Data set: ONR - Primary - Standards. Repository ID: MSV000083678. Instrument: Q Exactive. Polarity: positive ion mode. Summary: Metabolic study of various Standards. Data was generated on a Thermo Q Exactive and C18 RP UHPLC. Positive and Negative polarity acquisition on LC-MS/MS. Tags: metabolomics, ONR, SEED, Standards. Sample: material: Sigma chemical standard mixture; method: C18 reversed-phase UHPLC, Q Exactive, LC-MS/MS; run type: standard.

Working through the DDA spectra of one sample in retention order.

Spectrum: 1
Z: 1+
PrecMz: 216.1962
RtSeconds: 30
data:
  57.0705: 2  # C4H9+ (C8H17NO2 lost)
  76.0760: 31  # C3H10NO+ (C9H16O lost)
  81.0701: 1  # C6H9+ (C6H17NO2 lost)
  84.0810: 10  # C5H10N+ (C7H16O2 lost)
  85.0650: 3  # C5H9O+ (C7H17NO lost)
  116.1072: 60  # C6H14NO+ (C6H12O lost)
  117.1105: 2
  123.1170: 3  # C9H15+ (C3H11NO2 lost)
  127.1230: 2
  129.1387: 1
  141.1385: 1
  160.1336: 2
  216.1963: 100  # C12H26NO2+ (precursor)
Call: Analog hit: 4-Hydroxy-1-(2-hydroxyethyl)-2,2,6,6-tetramethylpiperidine | CC1(C)CC(O)CC(C)(C)N1CCO | [M+H]+ | delta +14.0157 | +CH2. So [M+H]+ of C12H25NO2. Reads as one more CH2 (methylated form or homolog). The formula is firmer than the structure.

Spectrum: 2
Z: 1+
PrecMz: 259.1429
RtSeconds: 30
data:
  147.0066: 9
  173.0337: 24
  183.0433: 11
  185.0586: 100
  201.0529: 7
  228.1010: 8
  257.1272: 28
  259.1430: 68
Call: No annotation.

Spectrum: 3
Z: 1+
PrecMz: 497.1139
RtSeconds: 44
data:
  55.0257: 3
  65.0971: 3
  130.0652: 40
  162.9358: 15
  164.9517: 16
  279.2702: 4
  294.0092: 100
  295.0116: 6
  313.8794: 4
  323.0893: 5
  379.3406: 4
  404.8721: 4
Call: Not annotated.

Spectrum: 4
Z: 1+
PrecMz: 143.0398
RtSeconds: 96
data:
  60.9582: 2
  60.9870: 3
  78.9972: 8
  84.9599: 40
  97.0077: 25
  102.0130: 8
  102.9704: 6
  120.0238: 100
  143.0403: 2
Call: No annotation.

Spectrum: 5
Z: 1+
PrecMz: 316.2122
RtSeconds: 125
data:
  62.0605: 5  # C2H8NO+
  81.0701: 6  # C6H9+
  84.0811: 3
  102.0915: 100  # C5H12NO+
  103.0947: 2
  115.0390: 5  # C5H7O3+
  123.1170: 22  # C9H15+ (C7H15NO5 lost)
  128.1073: 3
  316.2121: 36  # C16H30NO5+ (precursor)
Call: Likely formula C16H29NO5 ([M+H]+, ion C16H30NO5+). Class: Fatty Acyls. Estimated probability 0.91.
Ranked candidates for C16H29NO5 [M+H]+: COC(=O)CCC(=O)OCCN1C(C)(C)CC(O)CC1(C)C (11%); CC1(C)CC(OC(=O)CCCC(=O)O)CC(C)(C)N1CCO (in silico) (3%); COC(=O)CCC(=O)OC1CC(C)(C)N(CCO)C(C)(C)C1 (in silico) (3%); something else (83%)

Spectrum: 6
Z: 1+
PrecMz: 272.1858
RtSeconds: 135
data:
  58.0657: 100  # C3H8N+
  63.9203: 2
  81.0702: 5  # C6H9+ (C8H17NO4 lost)
  84.0810: 5  # C5H10N+ (C9H16O4 lost)
  84.9601: 5
  115.0392: 5  # C5H7O3+ (C9H19NO lost)
  123.1171: 29  # C9H15+ (C5H11NO4 lost)
  140.1436: 13  # C9H18N+ (C5H8O4 lost)
  204.2561: 2
  208.9554: 4
  231.0905: 4
  272.1858: 96  # C14H26NO4+ (precursor)
Call: Likely formula C14H25NO4 ([M+H]+, ion C14H26NO4+). Class: Fatty Acyls. Estimated probability 0.97.
Ranked candidates for C14H25NO4 [M+H]+: COC(=O)CCC(=O)OC1CC(C)(C)NC(C)(C)C1 (25%); CC1(C)CC(OC(=O)CCCC(=O)O)CC(C)(C)N1 (23%); CC(CC(=O)OC1CC(C)(C)NC(C)(C)C1)C(=O)O (4%); something else (48%)

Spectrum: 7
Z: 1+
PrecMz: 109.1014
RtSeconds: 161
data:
  55.0548: 6  # C4H7+ (C4H6 lost)
  65.0390: 2
  67.0546: 97  # C5H7+ (C3H6 lost)
  68.0581: 2
  69.0703: 4
  79.0545: 6  # C6H7+ (C2H6 lost)
  81.0701: 32  # C6H9+ (C2H4 lost)
  87.0042: 9
  107.0854: 4
  109.1013: 100  # C8H13+ (precursor)
Call: The ion is C8H13+. Estimated probability 1.00.

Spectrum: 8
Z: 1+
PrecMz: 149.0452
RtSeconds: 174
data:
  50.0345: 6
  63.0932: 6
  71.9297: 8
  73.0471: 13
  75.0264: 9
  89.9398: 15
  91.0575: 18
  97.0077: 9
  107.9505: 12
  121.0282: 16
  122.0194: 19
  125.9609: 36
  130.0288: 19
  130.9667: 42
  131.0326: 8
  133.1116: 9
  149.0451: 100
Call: No annotation.

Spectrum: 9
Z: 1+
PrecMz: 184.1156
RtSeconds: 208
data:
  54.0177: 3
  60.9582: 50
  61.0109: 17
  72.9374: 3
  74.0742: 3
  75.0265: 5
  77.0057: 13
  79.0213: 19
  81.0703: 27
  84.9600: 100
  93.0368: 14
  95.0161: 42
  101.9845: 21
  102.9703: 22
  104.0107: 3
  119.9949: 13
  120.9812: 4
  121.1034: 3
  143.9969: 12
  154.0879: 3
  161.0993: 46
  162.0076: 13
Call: Unknown.

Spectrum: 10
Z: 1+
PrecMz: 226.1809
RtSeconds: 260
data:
  55.0548: 20  # C4H7+ (C9H17NO2 lost)
  57.0704: 14  # C4H9+ (C9H15NO2 lost)
  67.0547: 16  # C5H7+ (C8H17NO2 lost)
  69.0704: 14  # C5H9+ (C8H15NO2 lost)
  81.0702: 40  # C6H9+ (C7H15NO2 lost)
  83.0858: 31  # C6H11+ (C7H13NO2 lost)
  84.9600: 13
  93.0701: 13  # C7H9+ (C6H15NO2 lost)
  95.0857: 29  # C7H11+ (C6H13NO2 lost)
  97.1017: 20  # C7H13+ (C6H11NO2 lost)
  100.0757: 6  # C5H10NO+ (C8H14O lost)
  107.0857: 19  # C8H11+ (C5H13NO2 lost)
  109.1017: 6  # C8H13+ (C5H11NO2 lost)
  111.0806: 6  # C7H11O+ (C6H13NO lost)
  121.1017: 19  # C9H13+ (C4H11NO2 lost)
  124.1121: 12  # C8H14N+ (C5H10O2 lost)
  162.0071: 7
  163.1486: 38  # C12H19+ (CH5NO2 lost)
  180.1752: 100  # C12H22N+ (CH2O2 lost)
  198.1855: 6
  208.1699: 14
  226.1805: 78  # C13H24NO2+ (precursor)
Call: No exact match. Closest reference: FA 13:1;O2 ([M+H-H2O]+ 227.1642), shifted by -0.9840 (+HN -O). That gives C13H24NO2+. Likely change: O replaced by NH (such as acid to amide). The link is tentative.

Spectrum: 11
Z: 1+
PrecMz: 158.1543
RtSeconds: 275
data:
  57.0704: 12  # C4H9+ (C5H11NO lost)
  76.9333: 2
  88.0759: 2  # C4H10NO+ (C5H10 lost)
  102.0915: 45  # C5H12NO+ (C4H8 lost)
  106.9920: 1
  116.1073: 1
  117.9597: 5
  125.0025: 2
  135.9705: 2
  158.1543: 100  # C9H20NO+ (precursor)
Call: Likely formula C9H19NO ([M+H]+, ion C9H20NO+). Estimated probability 0.99.

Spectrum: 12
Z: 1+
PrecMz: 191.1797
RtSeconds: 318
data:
  51.9656: 6
  55.0550: 7  # C4H7+ (C10H16 lost)
  63.9847: 6
  67.0146: 6
  83.0857: 30  # C6H11+ (C8H12 lost)
  92.9438: 7
  93.0699: 8  # C7H9+ (C7H14 lost)
  100.8715: 6
  105.0695: 7  # C8H9+ (C6H14 lost)
  105.9634: 6
  121.1014: 34  # C9H13+ (C5H10 lost)
  125.8987: 8
  128.0191: 14
  128.0284: 6
  135.1171: 100  # C10H15+ (C4H8 lost)
  139.9824: 14
  149.1330: 14  # C11H17+ (C3H6 lost)
  150.0277: 10
  167.9777: 11
  182.0663: 7
  191.1793: 44  # C14H23+ (precursor)
Call: The ion is C14H23+. Estimated probability 0.98.

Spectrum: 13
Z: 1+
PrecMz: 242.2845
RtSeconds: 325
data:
  55.9229: 2
  57.0396: 2
  57.0705: 15  # C4H9+ (C12H27N lost)
  71.0860: 22  # C5H11+ (C11H25N lost)
  98.0420: 2
  130.1592: 9  # C8H20N+ (C8H16 lost)
  146.9608: 2
  203.0762: 2
  242.2844: 100  # C16H36N+ (precursor)
Call: The ion is C16H36N+. Class: Organonitrogen compounds. Estimated probability 1.00.

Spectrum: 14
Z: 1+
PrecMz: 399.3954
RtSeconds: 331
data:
  54.9774: 2
  83.0861: 4
  100.1121: 85  # C6H14N+
  117.1389: 20  # C6H17N2+
  364.3567: 6  # C24H46NO+ (H2O + NH3 lost)
  381.3401: 5
  381.3847: 100  # C24H49N2O+ (H2O lost)
  382.3879: 17
  399.3952: 43  # C24H51N2O2+ (precursor)
Call: Likely formula C24H50N2O2 ([M+H]+, ion C24H51N2O2+). Class: Fatty Acyls. Estimated probability 1.00.
Ranked candidates for C24H50N2O2 [M+H]+: N-(6-aminohexyl)-12-hydroxyoctadecanamide, CCCCCCC(O)CCCCCCCCCCC(=O)NCCCCCCN (30%); CCCCCCCCCCCCCCCC(O)CC(=O)NCCCCCCN (in silico) (4%); CCCCCCCCC(O)CCCCCCCCC(=O)NCCCCCCN (in silico) (3%); something else (63%)

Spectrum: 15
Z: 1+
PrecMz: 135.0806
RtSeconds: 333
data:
  79.0546: 7  # C6H7+ (C3H4O lost)
  91.0543: 12  # C7H7+ (C2H4O lost)
  105.0702: 14  # C8H9+ (CH2O lost)
  107.0857: 100  # C8H11+ (CO lost)
  108.0887: 5
  109.0648: 3
  109.0761: 3
  135.0805: 11  # C9H11O+ (precursor)
Call: The ion is C9H11O+. Class: Benzene and substituted derivatives. Estimated probability 1.00.

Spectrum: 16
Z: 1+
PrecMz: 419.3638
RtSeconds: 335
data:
  70.9262: 3
  72.0403: 3
  81.0700: 5  # C6H9+
  83.0856: 3
  105.0701: 100  # C8H9+
  117.0699: 36  # C9H9+
  120.0807: 3
  122.0969: 6  # C8H12N+
  131.0858: 44  # C10H11+
  143.0854: 6  # C11H11+
  145.1015: 14  # C11H13+
  187.1489: 5  # C14H19+
  201.1635: 5  # C15H21+
  211.7809: 4
  261.9171: 3
  319.1876: 4
  355.3000: 15  # C25H39O+ (CH8N2O lost)
  384.3262: 99  # C26H42NO+ (H2O + NH3 lost)
  385.3313: 8
  401.3520: 29  # C26H45N2O+ (H2O lost)
Call: Likely formula C26H46N2O2 ([M+H]+, ion C26H47N2O2+). Estimated probability 0.85.

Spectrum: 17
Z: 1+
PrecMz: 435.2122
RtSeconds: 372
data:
  73.9011: 4
  85.8736: 4
  114.8535: 5
  115.0754: 26  # C6H11O2+
  127.9313: 6
  146.9822: 31  # C2H5NaO4P+
  182.9817: 5
  203.0449: 7  # C6H13NaO4P+
  232.8799: 5
  302.7484: 5
  321.1442: 100  # C12H27NaO6P+ (C6H10O2 lost)
  351.2422: 6
Call: Likely formula C18H37O8P ([M+Na]+, ion C18H37NaO8P+). Class: Organic phosphoric acids and derivatives. Estimated probability 0.95.
Ranked candidates for C18H37O8P [M+Na]+: bis(2-butoxyethyl) 2-(4-oxobutoxy)ethyl phosphate, CCCCOCCOP(=O)(OCCOCCCC)OCCOCCCC=O (11%); CCCCOCCOP(=O)(OCCOCCCC)OCCOC(=O)CCC (in silico) (8%); CCCCOCCOP(=O)(OCCOCCCC)OCCOC(=O)C(C)C (in silico) (3%); something else (78%)

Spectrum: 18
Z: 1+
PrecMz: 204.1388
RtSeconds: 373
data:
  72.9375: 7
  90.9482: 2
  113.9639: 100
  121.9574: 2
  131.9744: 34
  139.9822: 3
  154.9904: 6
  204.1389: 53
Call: Unknown.

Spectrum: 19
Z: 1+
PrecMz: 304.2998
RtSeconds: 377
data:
  58.0657: 27  # C3H8N+
  91.0541: 44  # C7H7+
  123.1580: 7
  212.2373: 25  # C14H30N+ (C7H8 lost)
  212.2558: 7
  215.1900: 5
  281.8148: 6
  304.3000: 100  # C21H38N+ (precursor)
Call: [M]+ of C21H38N: Benzododecinium, CCCCCCCCCCCC[N+](C)(C)Cc1ccccc1, or an isomer much like it. Class: Benzene and substituted derivatives. Estimated probability 0.95.
Ranked candidates for C21H38N [M]+: Benzododecinium, CCCCCCCCCCCC[N+](C)(C)Cc1ccccc1 (95%); something else (5%)

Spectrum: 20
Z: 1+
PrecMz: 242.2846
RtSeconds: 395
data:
  51.9511: 5
  57.0704: 28  # C4H9+ (C12H27N lost)
  71.0294: 4
  71.0859: 26  # C5H11+ (C11H25N lost)
  75.0227: 4
  80.0588: 6
  85.1014: 8  # C6H13+ (C10H23N lost)
  164.1410: 5
  173.1491: 6
  221.9592: 5
  242.2848: 100  # C16H36N+ (precursor)
Call: The ion is C16H36N+. Class: Organonitrogen compounds. Estimated probability 1.00.
